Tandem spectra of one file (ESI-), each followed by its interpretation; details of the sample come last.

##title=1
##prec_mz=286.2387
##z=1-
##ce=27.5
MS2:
1) Peak: 59.0137, Intensity: 0.6 C2H3O2-
2) Peak: 70.0297, Intensity: 1.1 C3H4NO-
3) Peak: 74.0611, Intensity: 1.4 C3H8NO-
4) Peak: 117.0710, Intensity: 6.8 C9H9-
5) Peak: 118.0513, Intensity: 0.9 C4H8NO3-
6) Peak: 125.0970, Intensity: 0.6 C8H13O-
7) Peak: 240.2331, Intensity: 2.8
8) Peak: 242.2123, Intensity: 1.4
9) Peak: 268.2265, Intensity: 0.8
10) Peak: 286.2385, Intensity: 100.0 C16H32NO3- precursor
Result: Ion formula C16H32NO3-; adduct and structure open.

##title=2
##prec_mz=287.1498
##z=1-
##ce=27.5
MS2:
1) Peak: 59.0138, Intensity: 100.0 C2H3O2-
2) Peak: 209.1181, Intensity: 8.3 C12H17O3-
3) Peak: 225.1499, Intensity: 6.1 C13H21O3-
4) Peak: 227.1287, Intensity: 50.8
5) Peak: 269.1392, Intensity: 14.7
6) Peak: 287.1497, Intensity: 93.0 C14H23O6- precursor
Result: Ion formula C14H23O6-; adduct and structure open.

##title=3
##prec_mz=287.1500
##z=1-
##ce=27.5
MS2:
1) Peak: 59.0138, Intensity: 6.6 C2H3O2-
2) Peak: 71.0138, Intensity: 13.3 C3H3O2-
3) Peak: 169.1233, Intensity: 5.9 C10H17O2-
4) Peak: 197.1182, Intensity: 100.0 C11H17O3-
5) Peak: 198.1214, Intensity: 4.9
6) Peak: 227.1286, Intensity: 7.2
7) Peak: 287.1492, Intensity: 5.9 C14H23O6- precursor
Result: Likely formula C14H24O6 ([M-H]-, ion C14H23O6-).

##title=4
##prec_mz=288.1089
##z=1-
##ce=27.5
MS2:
1) Peak: 59.0138, Intensity: 16.8 C2H3O2-
2) Peak: 61.9882, Intensity: 5.7
3) Peak: 71.0138, Intensity: 7.8 C3H3O2-
4) Peak: 83.0140, Intensity: 2.0 C4H3O2-
5) Peak: 85.0294, Intensity: 12.6 C4H5O2-
6) Peak: 86.0610, Intensity: 2.7 C4H8NO-
7) Peak: 96.0456, Intensity: 1.8 C5H6NO-
8) Peak: 98.0247, Intensity: 6.1 C4H4NO2-
9) Peak: 99.9256, Intensity: 2.3
10) Peak: 101.0244, Intensity: 6.7 C4H5O3-
11) Peak: 112.0402, Intensity: 3.4 C5H6NO2-
12) Peak: 112.0769, Intensity: 2.7 C6H10NO-
13) Peak: 120.9965, Intensity: 1.9
14) Peak: 128.0716, Intensity: 2.5 C6H10NO2-
15) Peak: 129.0194, Intensity: 29.0 C5H5O4-
16) Peak: 130.0873, Intensity: 5.4 C6H12NO2-
17) Peak: 136.0767, Intensity: 5.5 C8H10NO-
18) Peak: 140.0717, Intensity: 2.0 C7H10NO2-
19) Peak: 152.0714, Intensity: 7.7 C8H10NO2-
20) Peak: 154.0874, Intensity: 2.2 C8H12NO2-
21) Peak: 156.0668, Intensity: 3.0 C7H10NO3-
22) Peak: 158.0822, Intensity: 12.9 C7H12NO3-
23) Peak: 164.1082, Intensity: 7.7 C10H14NO-
24) Peak: 170.0822, Intensity: 7.2 C8H12NO3-
25) Peak: 180.0668, Intensity: 2.7 C9H10NO3-
26) Peak: 191.0564, Intensity: 3.1 C7H11O6-
27) Peak: 197.9019, Intensity: 2.5
28) Peak: 198.0778, Intensity: 2.1 C9H12NO4-
29) Peak: 208.0978, Intensity: 5.0 C11H14NO3-
30) Peak: 216.0872, Intensity: 2.3
31) Peak: 224.0923, Intensity: 2.4
32) Peak: 242.1034, Intensity: 4.1 C11H16NO5-
33) Peak: 252.0879, Intensity: 5.2 C12H14NO5-
34) Peak: 258.1452, Intensity: 2.6
35) Peak: 270.0984, Intensity: 13.7 C12H16NO6-
36) Peak: 288.1087, Intensity: 100.0 C12H18NO7- precursor
Result: Ion formula C12H18NO7-; adduct and structure open.

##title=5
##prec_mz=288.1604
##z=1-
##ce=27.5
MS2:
1) Peak: 59.0137, Intensity: 1.2
2) Peak: 70.0248, Intensity: 1.1
3) Peak: 92.0507, Intensity: 1.3
4) Peak: 93.0346, Intensity: 1.6 C6H5O-
5) Peak: 108.0456, Intensity: 5.3 C6H6NO-
6) Peak: 109.0294, Intensity: 5.3 C6H5O2-
7) Peak: 134.0247, Intensity: 33.8 C7H4NO2-
8) Peak: 135.0329, Intensity: 8.2 C7H5NO2-•
9) Peak: 136.0404, Intensity: 36.0 C7H6NO2-
10) Peak: 137.0243, Intensity: 2.1 C7H5O3-
11) Peak: 149.0482, Intensity: 1.3
12) Peak: 176.0352, Intensity: 4.4 C9H6NO3-
13) Peak: 288.1604, Intensity: 100.0 C17H22NO3- precursor
Result: Likely formula C17H23NO3 ([M-H]-, ion C17H22NO3-).

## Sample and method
Species named by the depositors: Canna indica
Instrument: Q Exactive
Title: Reference metabolome of Canna indica, several tissues, redundant spectra removed
